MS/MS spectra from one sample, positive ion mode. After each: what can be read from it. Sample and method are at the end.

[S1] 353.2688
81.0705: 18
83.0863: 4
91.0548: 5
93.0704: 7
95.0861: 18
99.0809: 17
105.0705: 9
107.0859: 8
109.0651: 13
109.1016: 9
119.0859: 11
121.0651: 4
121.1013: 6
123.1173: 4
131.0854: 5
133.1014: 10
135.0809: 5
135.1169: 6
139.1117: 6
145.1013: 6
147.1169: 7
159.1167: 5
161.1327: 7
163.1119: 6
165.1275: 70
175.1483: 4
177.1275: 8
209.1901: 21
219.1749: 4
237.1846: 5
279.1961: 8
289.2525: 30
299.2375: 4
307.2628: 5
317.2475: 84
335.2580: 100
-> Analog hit: FA 18:2;O | [M+H]+ | delta +56.0262 | +C3H4O. (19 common, 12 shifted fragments) So [M+H]+ of C21H36O4. The scaffold is a hypothesis. Observed at 6.7 min.
Annotated peaks: 81.0705 = C6H9+; 83.0863 = C6H11+; 93.0704 = C7H9+; 95.0861 = C7H11+; 99.0809 = C6H11O+; 105.0705 = C8H9+; 107.0859 = C8H11+; 109.1016 = C8H13+; 119.0859 = C9H11+; 121.1013 = C9H13+; 123.1173 = C9H15+; 131.0854 = C10H11+; 133.1014 = C10H13+; 135.0809 = C9H11O+; 135.1169 = C10H15+; 139.1117 = C9H15O+; 145.1013 = C11H13+; 147.1169 = C11H15+; 159.1167 = C12H15+; 161.1327 = C12H17+; 163.1119 = C11H15O+; 165.1275 = C11H17O+; 175.1483 = C13H19+; 177.1275 = C12H17O+; 219.1749 = C15H23O+; 237.1846 = C15H25O2+; 279.1961 = C17H27O3+; 289.2525 = C20H33O+; 299.2375 = C21H31O+; 317.2475 = C21H33O2+; 335.2580 = C21H35O3+

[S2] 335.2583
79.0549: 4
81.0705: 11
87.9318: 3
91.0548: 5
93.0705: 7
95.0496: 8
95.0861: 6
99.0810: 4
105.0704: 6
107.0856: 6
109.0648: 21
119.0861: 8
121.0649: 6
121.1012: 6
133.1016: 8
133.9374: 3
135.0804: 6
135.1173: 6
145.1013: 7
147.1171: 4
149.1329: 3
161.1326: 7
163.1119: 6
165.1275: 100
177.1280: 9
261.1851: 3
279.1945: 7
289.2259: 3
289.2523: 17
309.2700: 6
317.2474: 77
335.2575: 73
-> The ion is C21H35O3+. May be an in-source fragment of S1. Observed at 6.7 min.
Annotated peaks: 81.0705 = C6H9+; 91.0548 = C7H7+; 93.0705 = C7H9+; 95.0496 = C6H7O+; 95.0861 = C7H11+; 105.0704 = C8H9+; 107.0856 = C8H11+; 109.0648 = C7H9O+; 119.0861 = C9H11+; 121.0649 = C8H9O+; 121.1012 = C9H13+; 133.1016 = C10H13+; 135.0804 = C9H11O+; 135.1173 = C10H15+; 145.1013 = C11H13+; 147.1171 = C11H15+; 161.1326 = C12H17+; 163.1119 = C11H15O+; 165.1275 = C11H17O+; 177.1280 = C12H17O+; 317.2474 = C21H33O2+; 335.2575 = C21H35O3+ (precursor)

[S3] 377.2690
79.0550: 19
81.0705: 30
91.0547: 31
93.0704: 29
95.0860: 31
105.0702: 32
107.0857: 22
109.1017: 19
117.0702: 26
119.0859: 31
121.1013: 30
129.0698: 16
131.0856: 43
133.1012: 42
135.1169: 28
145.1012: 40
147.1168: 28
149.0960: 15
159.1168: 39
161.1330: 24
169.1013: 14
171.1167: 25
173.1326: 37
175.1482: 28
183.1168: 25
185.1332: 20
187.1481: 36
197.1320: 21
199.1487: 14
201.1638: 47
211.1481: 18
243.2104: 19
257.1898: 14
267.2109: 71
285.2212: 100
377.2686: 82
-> The ion is C23H37O4+. Observed at 7.0 min.
Annotated peaks: 79.0550 = C6H7+; 81.0705 = C6H9+; 91.0547 = C7H7+; 93.0704 = C7H9+; 95.0860 = C7H11+; 105.0702 = C8H9+; 107.0857 = C8H11+; 109.1017 = C8H13+; 117.0702 = C9H9+; 119.0859 = C9H11+; 121.1013 = C9H13+; 129.0698 = C10H9+; 131.0856 = C10H11+; 133.1012 = C10H13+; 135.1169 = C10H15+; 145.1012 = C11H13+; 147.1168 = C11H15+; 149.0960 = C10H13O+; 159.1168 = C12H15+; 161.1330 = C12H17+; 169.1013 = C13H13+; 171.1167 = C13H15+; 173.1326 = C13H17+; 175.1482 = C13H19+; 183.1168 = C14H15+; 185.1332 = C14H17+; 187.1481 = C14H19+; 199.1487 = C15H19+; 201.1638 = C15H21+; 243.2104 = C18H27+; 257.1898 = C18H25O+; 267.2109 = C20H27+; 285.2212 = C20H29O+; 377.2686 = C23H37O4+ (precursor)

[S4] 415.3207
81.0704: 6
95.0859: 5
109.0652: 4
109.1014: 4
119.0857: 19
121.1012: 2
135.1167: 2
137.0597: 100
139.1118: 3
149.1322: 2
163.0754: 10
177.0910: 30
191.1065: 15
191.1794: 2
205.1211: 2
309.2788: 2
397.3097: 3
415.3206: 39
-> The ion is C27H43O3+. Observed at 7.1 min.
Annotated peaks: 81.0704 = C6H9+; 95.0859 = C7H11+; 119.0857 = C9H11+; 137.0597 = C8H9O2+; 163.0754 = C10H11O2+; 177.0910 = C11H13O2+; 191.1065 = C12H15O2+; 415.3206 = C27H43O3+ (precursor)

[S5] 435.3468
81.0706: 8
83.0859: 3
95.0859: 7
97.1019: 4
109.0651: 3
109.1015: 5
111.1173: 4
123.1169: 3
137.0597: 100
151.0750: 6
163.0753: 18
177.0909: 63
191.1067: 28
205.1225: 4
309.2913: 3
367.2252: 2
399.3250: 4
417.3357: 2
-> Tentative composition C27H47O4+. Observed at 7.3 min.
Annotated peaks: 81.0706 = C6H9+; 95.0859 = C7H11+; 109.1015 = C8H13+; 111.1173 = C8H15+; 137.0597 = C8H9O2+; 151.0750 = C9H11O2+; 163.0753 = C10H11O2+; 177.0909 = C11H13O2+; 191.1067 = C12H15O2+

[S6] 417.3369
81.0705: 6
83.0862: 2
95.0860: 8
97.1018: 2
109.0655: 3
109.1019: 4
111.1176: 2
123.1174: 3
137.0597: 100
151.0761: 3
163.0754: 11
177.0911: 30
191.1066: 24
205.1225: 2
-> The ion is C27H45O3+. Observed at 7.4 min.
Annotated peaks: 81.0705 = C6H9+; 95.0860 = C7H11+; 137.0597 = C8H9O2+; 163.0754 = C10H11O2+; 177.0911 = C11H13O2+; 191.1066 = C12H15O2+

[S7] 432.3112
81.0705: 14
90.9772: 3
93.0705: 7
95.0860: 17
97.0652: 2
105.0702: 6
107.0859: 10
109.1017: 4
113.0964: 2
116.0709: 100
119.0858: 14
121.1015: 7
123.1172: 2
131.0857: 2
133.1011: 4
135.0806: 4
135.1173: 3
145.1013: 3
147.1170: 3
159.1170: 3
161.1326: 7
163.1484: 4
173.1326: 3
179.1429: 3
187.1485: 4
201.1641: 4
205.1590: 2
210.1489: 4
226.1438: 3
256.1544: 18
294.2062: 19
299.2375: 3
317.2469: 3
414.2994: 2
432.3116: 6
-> The ion is C26H42NO4+. Observed at 7.4 min.
Annotated peaks: 81.0705 = C6H9+; 93.0705 = C7H9+; 95.0860 = C7H11+; 105.0702 = C8H9+; 107.0859 = C8H11+; 109.1017 = C8H13+; 116.0709 = C5H10NO2+; 119.0858 = C9H11+; 121.1015 = C9H13+; 161.1326 = C12H17+; 201.1641 = C15H21+; 210.1489 = C12H20NO2+; 256.1544 = C13H22NO4+; 294.2062 = C17H28NO3+; 432.3116 = C26H42NO4+ (precursor)

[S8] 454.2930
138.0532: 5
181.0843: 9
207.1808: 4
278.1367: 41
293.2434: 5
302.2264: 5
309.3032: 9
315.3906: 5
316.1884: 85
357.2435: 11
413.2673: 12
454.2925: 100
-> The ion is C26H41NNaO4+. Another ion of the same compound would help confirm this. Observed at 7.4 min.
Annotated peaks: 138.0532 = C5H9NNaO2+; 181.0843 = C8H14NaO3+; 278.1367 = C13H21NNaO4+; 316.1884 = C17H27NNaO3+; 357.2435 = C23H33O3+; 413.2673 = C24H38NaO4+; 454.2925 = C26H41NNaO4+ (precursor)

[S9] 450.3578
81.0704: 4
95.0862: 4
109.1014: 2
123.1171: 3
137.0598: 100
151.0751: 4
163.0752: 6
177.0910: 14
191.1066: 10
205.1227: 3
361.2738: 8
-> The ion is C27H48NO4+. Observed at 7.5 min.
Annotated peaks: 81.0704 = C6H9+; 137.0598 = C8H9O2+; 151.0751 = C9H11O2+; 163.0752 = C10H11O2+; 177.0910 = C11H13O2+; 191.1066 = C12H15O2+; 361.2738 = C23H37O3+

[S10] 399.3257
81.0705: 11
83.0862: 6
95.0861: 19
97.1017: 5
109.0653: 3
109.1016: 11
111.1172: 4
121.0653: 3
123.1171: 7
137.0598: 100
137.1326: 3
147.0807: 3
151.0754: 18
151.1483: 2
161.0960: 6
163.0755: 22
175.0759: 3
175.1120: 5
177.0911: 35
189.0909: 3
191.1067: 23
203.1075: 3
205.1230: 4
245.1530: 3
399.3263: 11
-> The ion is C27H43O2+. Observed at 7.6 min.
Annotated peaks: 81.0705 = C6H9+; 83.0862 = C6H11+; 95.0861 = C7H11+; 97.1017 = C7H13+; 109.1016 = C8H13+; 123.1171 = C9H15+; 137.0598 = C8H9O2+; 151.0754 = C9H11O2+; 161.0960 = C11H13O+; 163.0755 = C10H11O2+; 175.1120 = C12H15O+; 177.0911 = C11H13O2+; 191.1067 = C12H15O2+; 399.3263 = C27H43O2+ (precursor)

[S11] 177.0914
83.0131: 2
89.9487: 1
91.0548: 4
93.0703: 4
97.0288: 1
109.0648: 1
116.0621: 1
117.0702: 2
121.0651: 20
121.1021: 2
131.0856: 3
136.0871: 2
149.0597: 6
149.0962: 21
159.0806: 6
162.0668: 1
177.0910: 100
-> The ion is C11H13O2+. Possibly formed in the source. Co-elutes with S10, which gives this ion as a fragment: possibly formed in the source. Observed at 7.6 min.
Annotated peaks: 83.0131 = C4H3O2+; 91.0548 = C7H7+; 93.0703 = C7H9+; 97.0288 = C5H5O2+; 109.0648 = C7H9O+; 117.0702 = C9H9+; 121.0651 = C8H9O+; 121.1021 = C9H13+; 131.0856 = C10H11+; 149.0597 = C9H9O2+; 149.0962 = C10H13O+; 159.0806 = C11H11O+; 177.0910 = C11H13O2+ (precursor)

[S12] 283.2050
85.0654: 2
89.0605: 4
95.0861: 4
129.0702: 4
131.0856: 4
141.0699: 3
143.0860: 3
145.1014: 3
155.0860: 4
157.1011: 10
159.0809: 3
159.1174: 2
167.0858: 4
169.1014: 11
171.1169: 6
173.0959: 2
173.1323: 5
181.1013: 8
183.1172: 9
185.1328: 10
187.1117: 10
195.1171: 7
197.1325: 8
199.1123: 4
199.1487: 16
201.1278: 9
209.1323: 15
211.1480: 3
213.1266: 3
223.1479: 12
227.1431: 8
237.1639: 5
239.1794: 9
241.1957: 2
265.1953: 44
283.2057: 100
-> The ion is C20H27O+. Observed at 7.6 min.
Annotated peaks: 85.0654 = C5H9O+; 95.0861 = C7H11+; 129.0702 = C10H9+; 131.0856 = C10H11+; 141.0699 = C11H9+; 143.0860 = C11H11+; 145.1014 = C11H13+; 155.0860 = C12H11+; 157.1011 = C12H13+; 159.0809 = C11H11O+; 159.1174 = C12H15+; 167.0858 = C13H11+; 169.1014 = C13H13+; 171.1169 = C13H15+; 173.0959 = C12H13O+; 173.1323 = C13H17+; 181.1013 = C14H13+; 183.1172 = C14H15+; 185.1328 = C14H17+; 187.1117 = C13H15O+; 195.1171 = C15H15+; 197.1325 = C15H17+; 199.1123 = C14H15O+; 199.1487 = C15H19+; 201.1278 = C14H17O+; 209.1323 = C16H17+; 211.1480 = C16H19+; 223.1479 = C17H19+; 227.1431 = C16H19O+; 237.1639 = C18H21+; 239.1794 = C18H23+; 241.1957 = C18H25+; 265.1953 = C20H25+; 283.2057 = C20H27O+ (precursor)

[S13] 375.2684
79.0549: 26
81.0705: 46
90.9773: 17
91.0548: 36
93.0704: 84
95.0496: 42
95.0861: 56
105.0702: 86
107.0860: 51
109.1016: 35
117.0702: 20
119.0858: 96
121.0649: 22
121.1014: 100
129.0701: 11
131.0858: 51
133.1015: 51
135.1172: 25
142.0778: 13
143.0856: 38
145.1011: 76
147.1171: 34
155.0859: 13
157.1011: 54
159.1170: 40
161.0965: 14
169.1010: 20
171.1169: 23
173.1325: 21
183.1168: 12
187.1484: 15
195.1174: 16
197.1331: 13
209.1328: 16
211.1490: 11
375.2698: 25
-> Tentative composition C27H35O+. Observed at 7.7 min.
Annotated peaks: 79.0549 = C6H7+; 81.0705 = C6H9+; 91.0548 = C7H7+; 93.0704 = C7H9+; 95.0496 = C6H7O+; 95.0861 = C7H11+; 105.0702 = C8H9+; 107.0860 = C8H11+; 109.1016 = C8H13+; 117.0702 = C9H9+; 119.0858 = C9H11+; 121.0649 = C8H9O+; 121.1014 = C9H13+; 129.0701 = C10H9+; 131.0858 = C10H11+; 133.1015 = C10H13+; 135.1172 = C10H15+; 142.0778 = C11H10+•; 143.0856 = C11H11+; 145.1011 = C11H13+; 147.1171 = C11H15+; 155.0859 = C12H11+; 157.1011 = C12H13+; 159.1170 = C12H15+; 161.0965 = C11H13O+; 169.1010 = C13H13+; 171.1169 = C13H15+; 173.1325 = C13H17+; 183.1168 = C14H15+; 187.1484 = C14H19+; 195.1174 = C15H15+; 197.1331 = C15H17+; 209.1328 = C16H17+; 211.1490 = C16H19+; 375.2698 = C27H35O+ (precursor)

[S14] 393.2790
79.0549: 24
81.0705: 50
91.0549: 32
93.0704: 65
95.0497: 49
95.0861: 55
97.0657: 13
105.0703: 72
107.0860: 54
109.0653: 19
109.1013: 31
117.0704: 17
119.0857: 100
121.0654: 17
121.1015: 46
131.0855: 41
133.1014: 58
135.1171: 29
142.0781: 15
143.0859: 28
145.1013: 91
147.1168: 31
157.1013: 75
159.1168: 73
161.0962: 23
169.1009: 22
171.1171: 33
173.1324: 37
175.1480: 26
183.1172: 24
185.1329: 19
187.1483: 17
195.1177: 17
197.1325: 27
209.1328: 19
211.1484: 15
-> C27H37O2+; most likely C27H36O2 as [M+H]+. No structure assigned. Observed at 7.7 min.
Structure candidates for C27H36O2 [M+H]+, most likely first: 0.37 3-hydroxy-10'-apo-alpha-carotenal, CC(C=CC=O)=CC=CC=C(C)C=CC=C(C)C=CC1C(C)=CC(O)CC1(C)C; 0.63 other
Annotated peaks: 79.0549 = C6H7+; 81.0705 = C6H9+; 91.0549 = C7H7+; 93.0704 = C7H9+; 95.0497 = C6H7O+; 95.0861 = C7H11+; 97.0657 = C6H9O+; 105.0703 = C8H9+; 107.0860 = C8H11+; 109.0653 = C7H9O+; 109.1013 = C8H13+; 117.0704 = C9H9+; 119.0857 = C9H11+; 121.0654 = C8H9O+; 121.1015 = C9H13+; 131.0855 = C10H11+; 133.1014 = C10H13+; 135.1171 = C10H15+; 142.0781 = C11H10+•; 143.0859 = C11H11+; 145.1013 = C11H13+; 147.1168 = C11H15+; 157.1013 = C12H13+; 159.1168 = C12H15+; 161.0962 = C11H13O+; 169.1009 = C13H13+; 171.1171 = C13H15+; 173.1324 = C13H17+; 175.1480 = C13H19+; 183.1172 = C14H15+; 185.1329 = C14H17+; 187.1483 = C14H19+; 195.1177 = C15H15+; 197.1325 = C15H17+; 209.1328 = C16H17+; 211.1484 = C16H19+

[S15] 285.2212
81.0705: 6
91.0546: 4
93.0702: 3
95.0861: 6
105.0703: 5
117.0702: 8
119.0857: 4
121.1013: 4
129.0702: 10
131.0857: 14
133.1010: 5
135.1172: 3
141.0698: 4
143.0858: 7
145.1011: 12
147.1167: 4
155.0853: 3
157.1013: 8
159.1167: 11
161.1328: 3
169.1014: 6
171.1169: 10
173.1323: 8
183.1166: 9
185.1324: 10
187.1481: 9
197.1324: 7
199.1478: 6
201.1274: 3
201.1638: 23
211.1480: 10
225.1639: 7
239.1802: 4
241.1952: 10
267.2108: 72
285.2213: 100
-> The ion is C20H29O+. Observed at 7.8 min.
Annotated peaks: 81.0705 = C6H9+; 91.0546 = C7H7+; 95.0861 = C7H11+; 105.0703 = C8H9+; 117.0702 = C9H9+; 119.0857 = C9H11+; 121.1013 = C9H13+; 129.0702 = C10H9+; 131.0857 = C10H11+; 133.1010 = C10H13+; 135.1172 = C10H15+; 141.0698 = C11H9+; 143.0858 = C11H11+; 145.1011 = C11H13+; 147.1167 = C11H15+; 155.0853 = C12H11+; 157.1013 = C12H13+; 159.1167 = C12H15+; 169.1014 = C13H13+; 171.1169 = C13H15+; 173.1323 = C13H17+; 183.1166 = C14H15+; 185.1324 = C14H17+; 187.1481 = C14H19+; 197.1324 = C15H17+; 199.1478 = C15H19+; 201.1274 = C14H17O+; 201.1638 = C15H21+; 211.1480 = C16H19+; 225.1639 = C17H21+; 239.1802 = C18H23+; 241.1952 = C18H25+; 267.2108 = C20H27+; 285.2213 = C20H29O+ (precursor)

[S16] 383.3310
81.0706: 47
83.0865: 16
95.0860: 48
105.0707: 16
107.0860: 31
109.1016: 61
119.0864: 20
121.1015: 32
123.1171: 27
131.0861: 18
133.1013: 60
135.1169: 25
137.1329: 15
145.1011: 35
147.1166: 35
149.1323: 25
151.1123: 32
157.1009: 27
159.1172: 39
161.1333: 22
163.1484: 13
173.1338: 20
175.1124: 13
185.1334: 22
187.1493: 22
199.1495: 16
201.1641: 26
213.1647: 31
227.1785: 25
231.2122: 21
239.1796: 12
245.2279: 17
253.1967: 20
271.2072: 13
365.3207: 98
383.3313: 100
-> The ion is C27H43O+. Observed at 8.1 min.
Annotated peaks: 81.0706 = C6H9+; 83.0865 = C6H11+; 95.0860 = C7H11+; 105.0707 = C8H9+; 107.0860 = C8H11+; 109.1016 = C8H13+; 119.0864 = C9H11+; 121.1015 = C9H13+; 123.1171 = C9H15+; 131.0861 = C10H11+; 133.1013 = C10H13+; 135.1169 = C10H15+; 137.1329 = C10H17+; 145.1011 = C11H13+; 147.1166 = C11H15+; 149.1323 = C11H17+; 151.1123 = C10H15O+; 157.1009 = C12H13+; 159.1172 = C12H15+; 161.1333 = C12H17+; 163.1484 = C12H19+; 173.1338 = C13H17+; 175.1124 = C12H15O+; 185.1334 = C14H17+; 187.1493 = C14H19+; 199.1495 = C15H19+; 201.1641 = C15H21+; 213.1647 = C16H21+; 231.2122 = C17H27+; 239.1796 = C18H23+; 245.2279 = C18H29+; 253.1967 = C19H25+; 271.2072 = C19H27O+; 365.3207 = C27H41+; 383.3313 = C27H43O+ (precursor)

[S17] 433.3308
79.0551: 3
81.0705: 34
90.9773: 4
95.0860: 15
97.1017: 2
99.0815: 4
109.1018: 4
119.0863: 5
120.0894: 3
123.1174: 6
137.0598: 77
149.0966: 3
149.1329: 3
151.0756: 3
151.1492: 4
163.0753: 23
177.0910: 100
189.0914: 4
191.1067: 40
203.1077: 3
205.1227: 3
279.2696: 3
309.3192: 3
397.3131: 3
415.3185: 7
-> The ion is C27H45O4+. Observed at 8.1 min.
Annotated peaks: 81.0705 = C6H9+; 95.0860 = C7H11+; 119.0863 = C9H11+; 123.1174 = C9H15+; 137.0598 = C8H9O2+; 151.1492 = C11H19+; 163.0753 = C10H11O2+; 177.0910 = C11H13O2+; 191.1067 = C12H15O2+

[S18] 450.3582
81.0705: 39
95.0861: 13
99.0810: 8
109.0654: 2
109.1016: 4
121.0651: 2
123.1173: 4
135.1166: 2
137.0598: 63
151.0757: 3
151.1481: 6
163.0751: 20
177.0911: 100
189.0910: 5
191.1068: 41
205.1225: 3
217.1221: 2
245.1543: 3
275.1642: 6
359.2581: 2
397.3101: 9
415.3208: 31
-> The ion is C27H48NO4+. Observed at 8.1 min.
Annotated peaks: 81.0705 = C6H9+; 95.0861 = C7H11+; 99.0810 = C6H11O+; 137.0598 = C8H9O2+; 151.1481 = C11H19+; 163.0751 = C10H11O2+; 177.0911 = C11H13O2+; 189.0910 = C12H13O2+; 191.1068 = C12H15O2+; 397.3101 = C27H41O2+; 415.3208 = C27H43O3+

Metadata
Source: Stachytarpheta cayennensis
MS platform: Q Exactive
Preparation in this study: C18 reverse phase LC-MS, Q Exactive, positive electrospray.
This injection: latitude and longitude as deposited: 21.64 N, 158.07 W; material: plant; method: C18 reverse phase, positive mode, Q Exactive; extract: methanol-water (4:1)
Study: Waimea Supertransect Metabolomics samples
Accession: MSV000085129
